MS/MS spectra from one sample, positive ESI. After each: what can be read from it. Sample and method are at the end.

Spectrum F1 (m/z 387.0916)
177.054 999 C10H9O3+
145.026 216
178.058 129
117.034 96 C8H5O+
149.058 36
146.035 36
105.032 21
179.058 20
Result: Ion C16H19O11+, likely [M+H]+ of C16H18O11; structure open. Estimated probability 0.97. Observed at 79 s.
Structure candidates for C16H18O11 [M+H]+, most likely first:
O-Feruloylgalactaric acid, COc1cc(C=CC(=O)OC(C(=O)O)C(O)C(O)C(O)C(=O)O)ccc1O: 0.30
other: 0.70

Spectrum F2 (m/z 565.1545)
433.113 999 C21H21O10+
313.070 819 C17H13O6+
565.155 682 precursor
283.061 432 C16H11O5+
415.100 318 C21H19O9+
397.093 283
337.068 189 C19H13O6+
434.115 168
177.056 138
323.091 125 C19H15O5+
284.063 106
314.069 105
291.032 93
379.082 79 C14H19O12+
Result: Formula C26H28O14, ion [M+H]+. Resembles Isovitexin 2''-O-arabinoside (O=c1cc(-c2ccc(O)cc2)oc2cc(O)c(C3OC(CO)C(O)C(O)C3OC3OCC(O)C(O)C3O)c(O)c12) but not peak for peak; possibly an isomer. The spectrum does not separate it from O=c1c(-c2ccc(O)cc2)coc2c(C3OC(CO)C(O)C(OC4OCC(O)C(O)C4O)C3O)c(O)cc(O)c12. Observed at 120 s.

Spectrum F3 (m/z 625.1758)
625.175 999 precursor
607.161 709 C28H31O15+ loss of H2O
487.124 296
367.079 266 C20H15O7+
608.166 254
589.149 237 C28H29O14+ loss of 2 H2O
325.068 227 C18H13O6+
355.079 219 C19H15O7+
505.134 207 C24H25O12+
409.087 201
439.101 166
469.113 134 C17H25O15+
433.088 129
421.084 128 C12H21O16+
Result: The ion is C28H33O16+. Estimated probability 1.00. Observed at 118 s.

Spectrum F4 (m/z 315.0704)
105.033 999 C7H5O+
106.035 226
297.058 185 C13H13O8+ loss of H2O
123.043 87 C7H7O2+
147.031 72
214.036 67
297.087 65
103.069 56
147.007 50
105.004 46
143.003 46
193.040 44
233.030 44 C8H9O8+ loss of C5H6O
173.133 37
Result: The ion is C13H15O9+. This ion alone may not settle the call. Estimated probability 0.96. Observed at 73 s.

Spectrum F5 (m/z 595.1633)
595.166 999 precursor
379.084 406 C14H19O12+
295.065 384 C10H15O10+
577.163 377
457.108 355 C23H21O10+
337.070 326 C19H13O6+
273.111 300 C16H17O4+
433.120 293
475.125 252 C23H23O11+
326.078 220
294.066 201
421.087 187
296.066 176
391.077 172
Result: The ion is C27H31O15+. Estimated probability 1.00. Observed at 107 s.

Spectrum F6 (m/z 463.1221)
463.123 999 precursor
343.079 962 C18H15O7+
427.100 517 C22H19O9+ loss of 2 H2O
445.103 336
313.071 245 C17H13O6+
409.093 216 C22H17O8+ loss of 3 H2O
328.054 169
314.080 161
367.080 161 C20H15O7+ loss of C2H8O4
327.094 155
339.096 152
373.090 152 C19H17O8+ loss of C3H6O3
397.093 152 C21H17O8+ loss of CH6O3
325.059 136
Result: The ion is C22H23O11+. Estimated probability 0.99. Observed at 142 s.

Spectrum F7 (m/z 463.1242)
463.123 999 precursor
343.078 540 C18H15O7+
445.114 381 C22H21O10+ loss of H2O
367.082 280 C20H15O7+ loss of C2H8O4
313.069 275 C17H13O6+
427.105 261
409.094 171
344.082 169
379.083 151 C21H15O7+ loss of CH8O4
328.056 120
314.072 96
353.104 94
446.116 92
303.043 78
Result: The ion is C22H23O11+. Estimated probability 1.00. Observed at 145 s.

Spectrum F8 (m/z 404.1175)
177.054 999 C10H9O3+
259.117 176 C12H19O6+
145.024 163
178.057 135
243.037 60
117.027 58
270.177 55
227.092 50 C11H15O5+
105.016 47
215.139 47
289.038 45
259.090 43
149.062 42
285.026 42
Result: The ion is C16H22NO11+. This ion alone may not settle the call. Estimated probability 0.97. Observed at 83 s.

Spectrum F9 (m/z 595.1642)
287.054 999 C15H11O6+
449.104 307 C21H21O11+
288.055 229
595.163 183 precursor
343.078 123 C18H15O7+
207.061 101
463.131 95
313.072 83
177.052 77
367.078 60 C20H15O7+
175.043 38
445.110 36
464.126 34
450.123 32
Result: The ion is C27H31O15+. Estimated probability 1.00. Observed at 140 s.

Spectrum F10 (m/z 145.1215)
127.110 999 C8H15O+ loss of H2O
109.101 441 C8H13+ loss of 2 H2O
145.118 170
110.109 135
122.023 121
85.062 68
128.115 68
89.039 54
Result: Ion C8H17O2+, likely [M+H]+ of C8H16O2; structure open. Estimated probability 0.84. Observed at 114 s.
Structure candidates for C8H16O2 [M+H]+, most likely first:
Tetrahydro-2,5-dimethyl-2H-pyranmethanol, CC1CCC(C)(CO)OC1: 0.13
other: 0.87

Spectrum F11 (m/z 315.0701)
105.032 999 C7H5O+
297.061 276 C13H13O8+ loss of H2O
106.035 237
297.153 229
251.057 73
129.011 64
147.026 63
123.044 56 C7H7O2+
165.036 56
103.039 51 C4H7O3+
101.021 48
171.114 47
279.056 46
149.062 43
Result: The ion is C13H15O9+. This ion alone may not settle the call. Estimated probability 0.93. Observed at 91 s.

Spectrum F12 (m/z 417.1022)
127.037 999 C6H7O3+
145.048 984 C6H9O4+
169.050 957 C8H9O4+
105.016 427
85.030 381
137.021 345
159.029 242 C6H7O5+
231.048 218 C9H11O7+
179.031 215
81.031 209
109.027 194 C6H5O2+
249.060 166 C9H13O8+
229.118 130
87.008 124 C3H3O3+
Result: Ion C17H21O12+, likely [M+H]+ of C17H20O12; structure open. Estimated probability 0.94. Observed at 141 s.

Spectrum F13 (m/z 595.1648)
595.163 999 precursor
577.156 797 C27H29O14+ loss of H2O
457.112 412 C23H21O10+
325.072 277
559.146 224 C27H27O13+ loss of 2 H2O
475.122 194 C23H23O11+
578.156 179
379.083 145 C14H19O12+
338.075 142
337.066 135
295.059 134 C17H11O5+
409.093 106 C15H21O13+
427.100 99 C22H19O9+
307.060 98 C18H11O5+
Result: Level 3: C27H30O15 | [M+H]+ | Vicenin 2 or isomer | OC1C(c2c(O)c(C3OC(CO)C(O)C(O)C3O)c(O)c3c(=O)cc(-c4ccc(O)cc4)oc23)OC(CO)C(O)C1O. Observed at 109 s.

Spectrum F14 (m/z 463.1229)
463.122 999 precursor
343.079 330 C18H15O7+
445.111 198 C22H21O10+ loss of H2O
313.068 191 C17H13O6+
367.080 97 C20H15O7+ loss of C2H8O4
427.098 74 C22H19O9+ loss of 2 H2O
409.094 60 C22H17O8+ loss of 3 H2O
207.064 47 C11H11O4+
298.045 45
410.094 42
397.092 40 C21H17O8+ loss of CH6O3
314.073 39
301.074 39
328.060 39
Result: The ion is C22H23O11+. Likely class: Flavonoids. Estimated probability 1.00. Observed at 146 s.

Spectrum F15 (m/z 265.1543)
177.056 999 C10H9O3+ loss of C4H12N2
265.152 726 precursor
145.027 281 C9H5O2+
248.127 126 C14H18NO3+ loss of NH3
84.079 114 C5H10N+
89.106 97 C4H13N2+
177.026 70
146.038 66
178.062 66
255.036 62
116.984 60
172.955 54
117.033 47 C8H5O+
118.038 45
Result: The ion is C14H21N2O3+. Estimated probability 1.00. Observed at 80 s.

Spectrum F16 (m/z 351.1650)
351.168 999 precursor
177.053 908 C10H9O3+
175.119 424 C6H15N4O2+
145.027 387 C9H5O2+
178.056 118
158.094 95
119.048 91 C8H7O+
116.072 87
105.012 79
107.083 74
349.173 66
153.125 64
197.025 62
118.032 60
Result: Ion C16H23N4O5+, likely [M+H]+ of C16H22N4O5; structure open. Estimated probability 0.92. Observed at 83 s.
Structure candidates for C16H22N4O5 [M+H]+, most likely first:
COc1cc(C=CC(=O)NC(CCCNC(=N)N)C(=O)O)ccc1O (in silico): 0.20
COc1ccc(C=CC(=O)NC(CCCN=C(N)N)C(=O)O)cc1O: 0.06
other: 0.74

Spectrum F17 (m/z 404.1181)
177.055 999 C10H9O3+
145.026 159
178.057 113
117.032 75 C8H5O+
284.197 51
145.002 45
159.033 42
105.017 39
151.037 38
83.053 36
174.095 36
171.110 35
227.090 35
248.087 35
Result: The ion is C16H22NO11+. This ion alone may not settle the call. Estimated probability 0.95. Observed at 85 s.

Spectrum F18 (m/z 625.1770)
607.166 999 C28H31O15+ loss of H2O
355.080 803 C19H15O7+
625.176 753 precursor
409.092 693
379.089 515 C14H19O12+
395.122 515
325.075 434 C11H17O11+
487.119 404 C24H23O11+
511.126 400
343.077 366
386.096 361
313.077 349 C10H17O11+
451.105 344 C17H23O14+
589.164 306
Result: The ion is C28H33O16+. Estimated probability 0.98. Observed at 115 s.

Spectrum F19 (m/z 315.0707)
105.033 999 C7H5O+
106.036 190
165.041 113
123.046 100
251.057 83
297.058 63 C13H13O8+ loss of H2O
279.041 53
257.112 52
297.032 50
145.025 44
102.088 38
101.022 35
261.113 35
297.197 33
Result: The ion is C13H15O9+. This ion alone may not settle the call. Estimated probability 0.96. Observed at 93 s.

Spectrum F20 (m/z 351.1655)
351.165 999 precursor
177.052 813
175.120 318
145.029 265 C9H5O2+
117.032 92 C8H5O+
178.056 51
130.098 46 C5H12N3O+
151.179 42
293.116 37
187.130 35
147.031 34
151.062 34 C6H7N4O+
272.148 32
153.131 31
Result: Ion C16H23N4O5+, likely [M+H]+ of C16H22N4O5; structure open. Estimated probability 0.95. Observed at 84 s.
Structure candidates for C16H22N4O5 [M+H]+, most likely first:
COc1cc(C=CC(=O)NC(CCCNC(=N)N)C(=O)O)ccc1O (in silico): 0.20
COc1ccc(C=CC(=O)NC(CCCN=C(N)N)C(=O)O)cc1O: 0.06
other: 0.74

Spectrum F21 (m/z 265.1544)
177.055 999 C10H9O3+ feruloyl acylium
265.155 628 precursor
248.127 114 C14H18NO3+ loss of NH3
145.028 94 C9H5O2+
178.057 84
89.107 45 C4H13N2+
146.032 22
Result: [M+H]+ of C14H20N2O3: Feruloylputrescine, COc1cc(C=CC(=O)NCCCCN)ccc1O. Estimated probability 0.99. Observed at 90 s.
Structure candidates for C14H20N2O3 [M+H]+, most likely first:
Feruloylputrescine, COc1cc(C=CC(=O)NCCCCN)ccc1O: 0.99
other: 0.01

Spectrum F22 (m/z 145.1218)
127.111 999 C8H15O+ loss of H2O
109.101 672 C8H13+ loss of 2 H2O
145.123 235 precursor
110.105 77
128.118 59
81.073 49
128.943 37
122.010 27
127.076 27
127.035 25
Result: Ion C8H17O2+, likely [M+H]+ of C8H16O2; structure open. Estimated probability 0.86. Observed at 121 s.
Structure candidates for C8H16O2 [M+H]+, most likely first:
Tetrahydro-2,5-dimethyl-2H-pyranmethanol, CC1CCC(C)(CO)OC1: 0.13
other: 0.87

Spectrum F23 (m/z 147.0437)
147.045 999 precursor
119.049 221 C8H7O+ loss of CO
120.048 116
131.105 58
Result: The ion is C9H7O2+. Estimated probability 0.93. Observed at 86 s.

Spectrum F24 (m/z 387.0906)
177.054 999 C10H9O3+
145.029 341 C9H5O2+
232.019 121
149.038 72
105.025 64
384.118 64
325.044 54
341.093 51
152.059 49
179.058 49
271.054 49
163.039 46 C9H7O3+
283.025 46
312.794 46
Result: Ion C16H19O11+, likely [M+H]+ of C16H18O11; structure open. Estimated probability 0.94. Observed at 71 s.
Structure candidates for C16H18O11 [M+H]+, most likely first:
O-Feruloylgalactaric acid, COc1cc(C=CC(=O)OC(C(=O)O)C(O)C(O)C(O)C(=O)O)ccc1O: 0.26
other: 0.74

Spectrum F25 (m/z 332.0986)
297.059 999 C13H13O8+ loss of H2O + NH3
105.032 527 C7H5O+
193.039 142
149.055 116
147.030 113
279.050 104 C13H11O7+ loss of 2 H2O + NH3
315.064 94
269.061 87
129.019 83 C5H5O4+
160.036 80
85.027 76 C4H5O2+
316.137 76
105.009 68
180.088 64
Result: Ion C13H18NO9+, likely [M+NH4]+ of C13H14O9; structure open. Estimated probability 0.93. Observed at 63 s.
Structure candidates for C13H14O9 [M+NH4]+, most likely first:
2-benzoyloxy-3,4,5-trihydroxyhexanedioic acid, O=C(OC(C(=O)O)C(O)C(O)C(O)C(=O)O)c1ccccc1: 0.50
O=C(OC(C(O)C(=O)O)C(O)C(O)C(=O)O)c1ccccc1 (in silico): 0.04
other: 0.46

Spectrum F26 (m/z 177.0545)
177.054 999 precursor
145.028 738 C9H5O2+ loss of CH4O
117.032 237 C8H5O+ loss of C2H4O2
85.054 136
148.994 116
124.973 88
134.030 88
161.022 88 C9H5O3+ loss of CH4
150.013 72
170.999 52
118.995 48
Result: The ion is C10H9O3+. Estimated probability 1.00. Observed at 67 s.
Structure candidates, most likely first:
Methyl caffeate, COC(=O)C=Cc1ccc(O)c(O)c1 as [M+H-H2O]+: 0.30
methyl cyclopenta[b]pyran-5-carboxylate, COC(=O)c1ccc2occcc1-2 as [M+H]+: 0.03
other: 0.67

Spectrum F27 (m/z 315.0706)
105.032 999 C7H5O+
149.060 147 C9H9O2+
155.032 113
123.044 89 C7H7O2+
297.060 55 C13H13O8+ loss of H2O
83.049 46 C5H7O+
116.071 43
251.059 43
282.979 41
123.023 40
183.094 40
81.031 38
106.035 36
163.080 36
Result: The ion is C13H15O9+. This ion alone may not settle the call. Estimated probability 0.98. Observed at 58 s.

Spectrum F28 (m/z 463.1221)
463.120 999 precursor
343.081 552 C18H15O7+
313.073 337 C10H17O11+
445.106 283
367.079 260 C20H15O7+ loss of C2H8O4
427.099 229 C22H19O9+ loss of 2 H2O
344.085 169
409.092 165 C22H17O8+ loss of 3 H2O
314.074 159
303.055 118
328.053 110
301.067 105
298.048 104
368.081 97
Result: The ion is C22H23O11+. Likely class: Flavonoids. Estimated probability 1.00. Observed at 146 s.

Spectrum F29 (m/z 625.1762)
607.163 999 C28H31O15+ loss of H2O
355.082 748 C19H15O7+
625.173 641 precursor
319.082 487 C16H15O7+
385.093 480
367.079 426 C20H15O7+
325.067 424 C18H13O6+
487.124 419
451.100 397
409.089 339
410.095 307
589.159 300 C28H29O14+ loss of 2 H2O
505.128 256 C24H25O12+
245.081 253 C14H13O4+
Result: The ion is C28H33O16+. Estimated probability 0.99. Observed at 114 s.

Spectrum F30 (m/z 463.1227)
463.123 999 precursor
343.080 571 C18H15O7+
313.074 238 C10H17O11+
427.095 166
373.091 153 C19H17O8+ loss of C3H6O3
344.081 130
325.070 127 C18H13O6+
314.078 118
205.086 106 C12H13O3+
311.149 106
298.043 99
328.056 97
445.111 95 C22H21O10+ loss of H2O
221.045 83 C11H9O5+
Result: The ion is C22H23O11+. Estimated probability 0.90. Observed at 140 s.

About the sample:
Species: Citrus sinensis
Instrument: maXis 4G
Study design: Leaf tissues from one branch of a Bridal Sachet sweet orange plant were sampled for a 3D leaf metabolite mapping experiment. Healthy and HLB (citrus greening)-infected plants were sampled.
This injection: extract: ethanol (100%); material: leaf
Title: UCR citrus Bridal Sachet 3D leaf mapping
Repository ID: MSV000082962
